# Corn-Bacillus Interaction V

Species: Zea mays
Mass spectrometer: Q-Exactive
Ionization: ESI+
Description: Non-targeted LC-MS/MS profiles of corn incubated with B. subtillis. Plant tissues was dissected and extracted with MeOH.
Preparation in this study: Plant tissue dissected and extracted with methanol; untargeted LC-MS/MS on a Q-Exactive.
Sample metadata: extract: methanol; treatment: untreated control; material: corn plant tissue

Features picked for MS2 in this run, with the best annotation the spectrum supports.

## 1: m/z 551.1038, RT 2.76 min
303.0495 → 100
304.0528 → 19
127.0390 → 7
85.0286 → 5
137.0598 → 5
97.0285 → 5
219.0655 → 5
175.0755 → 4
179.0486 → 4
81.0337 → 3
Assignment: Ion C24H23O15+, likely [M+H]+ of C24H22O15; structure open. Class: Flavonoids. Estimated probability 0.95.
Peak formulas, by exact mass: 85.0286 = C4H5O2+ | 97.0285 = C5H5O2+ | 127.0390 = C6H7O3+ | 137.0598 = C8H9O2+ | 175.0755 = C11H11O2+ | 219.0655 = C12H11O4+ | 303.0495 = C15H11O7+

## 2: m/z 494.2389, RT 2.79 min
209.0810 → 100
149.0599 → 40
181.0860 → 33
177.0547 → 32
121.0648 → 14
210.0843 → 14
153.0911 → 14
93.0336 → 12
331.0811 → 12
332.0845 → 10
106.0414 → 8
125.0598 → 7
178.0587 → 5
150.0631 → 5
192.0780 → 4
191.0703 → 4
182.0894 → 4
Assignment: Ion C25H36NO9+, likely [M+NH4]+ of C25H32O9; structure open. Estimated probability 0.99.
Peak formulas, by exact mass: 93.0336 = C6H5O+ | 121.0648 = C8H9O+ | 125.0598 = C7H9O2+ | 149.0599 = C9H9O2+ | 153.0911 = C9H13O2+ | 177.0547 = C10H9O3+ | 181.0860 = C10H13O3+ | 191.0703 = C11H11O3+ | 209.0810 = C11H13O4+
Candidates for C25H32O9 [M+NH4]+, with the chance of each: COc1cc(C(OC(C)=O)C(C)Oc2c(OC)cc(C=CCO)cc2OC)cc(OC)c1OC, p=0.12 | none of these, p=0.88

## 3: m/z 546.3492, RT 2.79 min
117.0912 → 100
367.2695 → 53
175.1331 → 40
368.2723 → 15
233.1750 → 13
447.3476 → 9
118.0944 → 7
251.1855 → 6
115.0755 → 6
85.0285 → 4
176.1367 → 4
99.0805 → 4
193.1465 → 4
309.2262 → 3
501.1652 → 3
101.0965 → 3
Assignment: Ion C24H52NO12+, likely [M+NH4]+ of C24H48O12; structure open. Estimated probability 0.96.
Peak formulas, by exact mass: 85.0285 = C4H5O2+ | 99.0805 = C6H11O+ | 115.0755 = C6H11O2+ | 117.0912 = C6H13O2+ | 175.1331 = C9H19O3+ | 233.1750 = C12H25O4+ | 251.1855 = C12H27O5+ | 367.2695 = C18H39O7+
Candidates for C24H48O12 [M+NH4]+, with the chance of each: CC(CO)OCC(C)OCC(C)OCC(C)OCC(C)OCC(C)OC1OC(CO)C(O)C(O)C1O (in silico), p=0.08 | CC(O)COC(C)COC(C)COC(C)COC(C)COC(C)COC1OC(CO)C(O)C(O)C1O (in silico), p=0.08 | none of these, p=0.84

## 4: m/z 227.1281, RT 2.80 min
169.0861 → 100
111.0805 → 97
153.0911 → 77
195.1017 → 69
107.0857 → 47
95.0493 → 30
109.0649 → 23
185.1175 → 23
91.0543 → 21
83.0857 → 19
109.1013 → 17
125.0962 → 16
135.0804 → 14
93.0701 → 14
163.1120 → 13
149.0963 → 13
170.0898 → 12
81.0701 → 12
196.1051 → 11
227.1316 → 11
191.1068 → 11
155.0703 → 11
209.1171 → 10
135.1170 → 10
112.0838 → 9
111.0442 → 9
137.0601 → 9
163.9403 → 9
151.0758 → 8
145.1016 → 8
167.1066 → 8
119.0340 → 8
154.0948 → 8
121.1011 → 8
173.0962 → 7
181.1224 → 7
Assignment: Ion formula C12H19O4+; adduct and structure open. Class: Keto acids and derivatives. Estimated probability 1.00.
Peak formulas, by exact mass: 81.0701 = C6H9+ | 83.0857 = C6H11+ | 91.0543 = C7H7+ | 93.0701 = C7H9+ | 95.0493 = C6H7O+ | 107.0857 = C8H11+ | 109.0649 = C7H9O+ | 109.1013 = C8H13+ | 111.0442 = C6H7O2+ | 111.0805 = C7H11O+ | 119.0340 = C4H7O4+ | 125.0962 = C8H13O+ | 135.0804 = C9H11O+ | 135.1170 = C10H15+ | 137.0601 = C8H9O2+ | 145.1016 = C11H13+ | 149.0963 = C10H13O+ | 151.0758 = C9H11O2+ | 153.0911 = C9H13O2+ | 155.0703 = C8H11O3+ | 163.1120 = C11H15O+ | 167.1066 = C10H15O2+ | 169.0861 = C9H13O3+ | 173.0962 = C12H13O+ | 181.1224 = C11H17O2+ | 185.1175 = C10H17O3+ | 191.1068 = C12H15O2+ | 195.1017 = C11H15O3+ | 209.1171 = C12H17O3+

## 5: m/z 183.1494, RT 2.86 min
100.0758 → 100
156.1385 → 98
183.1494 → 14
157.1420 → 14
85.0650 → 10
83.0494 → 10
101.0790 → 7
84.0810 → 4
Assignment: Ion C10H19N2O+, likely [M+H]+ of C10H18N2O; structure open. Estimated probability 0.99.
Peak formulas, by exact mass: 83.0494 = C5H7O+ | 85.0650 = C5H9O+ | 100.0758 = C5H10NO+ | 156.1385 = C9H18NO+ | 183.1494 = C10H19N2O+ (precursor)

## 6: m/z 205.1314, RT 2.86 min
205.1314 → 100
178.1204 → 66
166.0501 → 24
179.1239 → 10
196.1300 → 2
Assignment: Ion formula C10H18N2NaO+; adduct and structure open. Estimated probability 0.94.
Peak formulas, by exact mass: 178.1204 = C9H17NNaO+ | 205.1314 = C10H18N2NaO+ (precursor)

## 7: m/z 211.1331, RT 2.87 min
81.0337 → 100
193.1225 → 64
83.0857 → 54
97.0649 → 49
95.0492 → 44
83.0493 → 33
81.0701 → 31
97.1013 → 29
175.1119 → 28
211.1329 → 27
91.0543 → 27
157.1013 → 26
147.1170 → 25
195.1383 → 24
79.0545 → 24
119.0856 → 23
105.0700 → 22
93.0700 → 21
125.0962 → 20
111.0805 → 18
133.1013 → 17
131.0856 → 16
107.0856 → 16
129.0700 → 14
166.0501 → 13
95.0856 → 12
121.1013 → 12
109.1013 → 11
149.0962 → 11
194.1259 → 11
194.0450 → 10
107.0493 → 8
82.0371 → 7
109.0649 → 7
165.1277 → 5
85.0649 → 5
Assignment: Ion formula C12H19O3+; adduct and structure open. Estimated probability 1.00.
Peak formulas, by exact mass: 79.0545 = C6H7+ | 81.0337 = C5H5O+ | 81.0701 = C6H9+ | 83.0493 = C5H7O+ | 83.0857 = C6H11+ | 85.0649 = C5H9O+ | 91.0543 = C7H7+ | 93.0700 = C7H9+ | 95.0492 = C6H7O+ | 95.0856 = C7H11+ | 97.0649 = C6H9O+ | 97.1013 = C7H13+ | 105.0700 = C8H9+ | 107.0493 = C7H7O+ | 107.0856 = C8H11+ | 109.0649 = C7H9O+ | 109.1013 = C8H13+ | 111.0805 = C7H11O+ | 119.0856 = C9H11+ | 125.0962 = C8H13O+ | 129.0700 = C10H9+ | 131.0856 = C10H11+ | 147.1170 = C11H15+ | 149.0962 = C10H13O+ | 157.1013 = C12H13+ | 165.1277 = C11H17O+ | 175.1119 = C12H15O+ | 193.1225 = C12H17O2+ | 211.1329 = C12H19O3+ (precursor)

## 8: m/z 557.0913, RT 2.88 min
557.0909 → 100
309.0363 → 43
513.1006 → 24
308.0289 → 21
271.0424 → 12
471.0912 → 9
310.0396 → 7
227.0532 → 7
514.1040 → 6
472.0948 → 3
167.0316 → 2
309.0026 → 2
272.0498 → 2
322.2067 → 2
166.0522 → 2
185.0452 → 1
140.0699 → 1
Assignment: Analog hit: Quercetin 3-O-malonylglucoside | O=C(O)CC(=O)OCC1OC(Oc2c(-c3ccc(O)c(O)c3)oc3cc(O)cc(O)c3c2=O)C(O)C(O)C1O | [M+Na]+ | delta -15.9949 | -O. That gives C24H22O14 ([M+Na]+). Probably one oxygen fewer (a deoxy form); the site is not known. The formula is firmer than the structure.
Peak formulas, by exact mass: 167.0316 = C6H8NaO4+ | 185.0452 = C8H9O5+ | 227.0532 = C8H12NaO6+ | 271.0424 = C9H12NaO8+ | 308.0289 = C15H9NaO6+• | 309.0363 = C15H10NaO6+ | 471.0912 = C21H20NaO11+ | 513.1006 = C23H22NaO12+ | 557.0909 = C24H22NaO14+ (precursor)

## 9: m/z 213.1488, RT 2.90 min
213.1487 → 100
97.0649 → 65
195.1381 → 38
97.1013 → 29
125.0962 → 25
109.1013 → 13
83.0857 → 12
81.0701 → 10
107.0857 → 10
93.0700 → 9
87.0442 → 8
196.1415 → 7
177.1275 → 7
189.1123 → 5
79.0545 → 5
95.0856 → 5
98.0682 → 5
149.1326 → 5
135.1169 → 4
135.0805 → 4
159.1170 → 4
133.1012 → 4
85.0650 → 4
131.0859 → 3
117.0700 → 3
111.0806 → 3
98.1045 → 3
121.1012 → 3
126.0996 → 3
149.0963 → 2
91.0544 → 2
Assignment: Ion formula C12H21O3+; adduct and structure open. Estimated probability 1.00.
Peak formulas, by exact mass: 79.0545 = C6H7+ | 81.0701 = C6H9+ | 83.0857 = C6H11+ | 85.0650 = C5H9O+ | 87.0442 = C4H7O2+ | 93.0700 = C7H9+ | 95.0856 = C7H11+ | 97.0649 = C6H9O+ | 97.1013 = C7H13+ | 107.0857 = C8H11+ | 109.1013 = C8H13+ | 111.0806 = C7H11O+ | 117.0700 = C9H9+ | 125.0962 = C8H13O+ | 131.0859 = C10H11+ | 135.0805 = C9H11O+ | 135.1169 = C10H15+ | 149.1326 = C11H17+ | 159.1170 = C12H15+ | 177.1275 = C12H17O+ | 195.1381 = C12H19O2+ | 213.1487 = C12H21O3+ (precursor)

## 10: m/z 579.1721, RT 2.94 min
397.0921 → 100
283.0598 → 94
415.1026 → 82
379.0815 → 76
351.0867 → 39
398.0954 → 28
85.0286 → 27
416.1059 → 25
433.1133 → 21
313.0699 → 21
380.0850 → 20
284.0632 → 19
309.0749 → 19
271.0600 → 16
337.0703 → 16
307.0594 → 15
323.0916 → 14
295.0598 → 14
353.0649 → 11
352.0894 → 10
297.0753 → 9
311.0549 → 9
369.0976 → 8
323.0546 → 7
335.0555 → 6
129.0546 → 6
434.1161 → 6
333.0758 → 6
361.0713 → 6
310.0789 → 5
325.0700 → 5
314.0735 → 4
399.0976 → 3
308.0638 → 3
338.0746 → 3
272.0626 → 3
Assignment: C27H30O14, [M+H]+: isovitexin 2''-O-rhamnoside or an isomer (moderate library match). CC1OC(OC2C(c3c(O)cc4oc(-c5ccc(O)cc5)cc(=O)c4c3O)OC(CO)C(O)C2O)C(O)C(O)C1O The spectrum does not separate it from Vitexin-2''-O-rhamnoside (CC1OC(OC2C(c3c(O)cc(O)c4c(=O)cc(-c5ccc(O)cc5)oc34)OC(CO)C(O)C2O)C(O)C(O)C1O).
Peak formulas, by exact mass: 85.0286 = C4H5O2+ | 129.0546 = C6H9O3+ | 271.0600 = C15H11O5+ | 283.0598 = C16H11O5+ | 295.0598 = C17H11O5+ | 297.0753 = C17H13O5+ | 307.0594 = C18H11O5+ | 309.0749 = C18H13O5+ | 313.0699 = C17H13O6+ | 323.0916 = C19H15O5+ | 325.0700 = C18H13O6+ | 337.0703 = C19H13O6+ | 351.0867 = C20H15O6+ | 397.0921 = C21H17O8+ | 415.1026 = C21H19O9+ | 433.1133 = C21H21O10+

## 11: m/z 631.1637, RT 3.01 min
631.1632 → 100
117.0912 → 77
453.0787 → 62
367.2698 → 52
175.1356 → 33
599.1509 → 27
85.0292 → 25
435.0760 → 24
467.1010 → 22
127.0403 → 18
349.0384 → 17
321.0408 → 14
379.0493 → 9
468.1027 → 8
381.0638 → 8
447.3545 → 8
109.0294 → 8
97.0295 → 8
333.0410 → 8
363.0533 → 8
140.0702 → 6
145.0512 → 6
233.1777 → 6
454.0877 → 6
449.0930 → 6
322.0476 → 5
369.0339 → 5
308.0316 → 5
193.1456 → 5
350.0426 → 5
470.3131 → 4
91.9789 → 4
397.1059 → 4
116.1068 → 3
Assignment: Ion C28H32NaO15+, likely [M+Na]+ of C28H32O15; structure open. Estimated probability 0.92.
Peak formulas, by exact mass: 85.0292 = C4H5O2+ | 97.0295 = C5H5O2+ | 109.0294 = C6H5O2+ | 117.0912 = C6H13O2+ | 349.0384 = C10H14NaO12+ | 363.0533 = C11H16NaO12+ | 381.0638 = C11H18NaO13+ | 397.1059 = C25H17O5+ | 449.0930 = C17H21O14+ | 453.0787 = C21H18NaO10+ | 631.1632 = C28H32NaO15+ (precursor)

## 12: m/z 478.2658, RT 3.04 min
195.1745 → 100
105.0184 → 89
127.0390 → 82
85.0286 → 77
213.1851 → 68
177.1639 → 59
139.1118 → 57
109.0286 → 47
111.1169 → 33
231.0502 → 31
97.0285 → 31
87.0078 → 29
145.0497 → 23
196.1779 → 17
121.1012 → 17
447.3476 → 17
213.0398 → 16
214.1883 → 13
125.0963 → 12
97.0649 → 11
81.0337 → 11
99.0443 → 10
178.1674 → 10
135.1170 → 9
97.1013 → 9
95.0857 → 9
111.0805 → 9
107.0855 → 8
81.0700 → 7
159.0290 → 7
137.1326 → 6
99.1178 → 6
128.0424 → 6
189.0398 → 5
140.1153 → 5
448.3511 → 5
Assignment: Ion C22H40NO10+, likely [M+NH4]+ of C22H36O10; structure open. Estimated probability 0.97.
Peak formulas, by exact mass: 81.0337 = C5H5O+ | 81.0700 = C6H9+ | 85.0286 = C4H5O2+ | 87.0078 = C3H3O3+ | 95.0857 = C7H11+ | 97.0285 = C5H5O2+ | 97.0649 = C6H9O+ | 97.1013 = C7H13+ | 99.0443 = C5H7O2+ | 99.1178 = C7H15+ | 105.0184 = C3H5O4+ | 107.0855 = C8H11+ | 109.0286 = C6H5O2+ | 111.0805 = C7H11O+ | 111.1169 = C8H15+ | 125.0963 = C8H13O+ | 127.0390 = C6H7O3+ | 135.1170 = C10H15+ | 137.1326 = C10H17+ | 139.1118 = C9H15O+ | 145.0497 = C6H9O4+ | 159.0290 = C6H7O5+ | 177.1639 = C13H21+ | 189.0398 = C7H9O6+ | 195.1745 = C13H23O+ | 213.0398 = C9H9O6+ | 213.1851 = C13H25O2+ | 231.0502 = C9H11O7+
